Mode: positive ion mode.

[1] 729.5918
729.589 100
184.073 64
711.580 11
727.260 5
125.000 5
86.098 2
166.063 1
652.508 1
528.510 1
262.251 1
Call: SM 36:2;O2, C41H81N2O6P, [M+H]+; sphingomyelin by its class-specific fragments. Only the total of carbons and double bonds is known. Retention time: 358 s.
Peak assignments: 125.000 C2H6O4P+; 184.073 C5H15NO4P+; 711.580 C41H80N2O5P+ (loss of H2O); 729.589 C41H82N2O6P+ precursor

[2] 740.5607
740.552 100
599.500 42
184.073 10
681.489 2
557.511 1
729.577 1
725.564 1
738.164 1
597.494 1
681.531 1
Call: Composition C42H79NO7P+; not identified further. Confidence 0.91. Retention time: 358 s.
Peak assignments: 184.073 C5H15NO4P+; 599.500 C39H67O4+; 740.552 C42H79NO7P+ precursor

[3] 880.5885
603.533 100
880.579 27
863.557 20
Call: Likely formula C45H83O13P ([M+NH4]+, ion C45H87NO13P+). Likely class: Glycerophospholipids. Confidence 1.00. Retention time: 359 s.
Peak assignments: 603.533 C39H71O4+; 880.579 C45H87NO13P+ precursor

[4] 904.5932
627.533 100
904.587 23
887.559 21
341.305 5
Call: Likely formula C47H83O13P ([M+NH4]+, ion C47H87NO13P+). Confidence 0.99. Retention time: 360 s.
Peak assignments: 341.305 C21H41O3+; 627.533 C41H71O4+; 887.559 C47H84O13P+ (loss of NH3); 904.587 C47H87NO13P+ precursor

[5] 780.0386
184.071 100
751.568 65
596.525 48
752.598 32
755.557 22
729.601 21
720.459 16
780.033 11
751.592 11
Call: No confident match or formula. Retention time: 362 s.

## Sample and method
Run type: pooled QC
Method: positive mode QTOF
Data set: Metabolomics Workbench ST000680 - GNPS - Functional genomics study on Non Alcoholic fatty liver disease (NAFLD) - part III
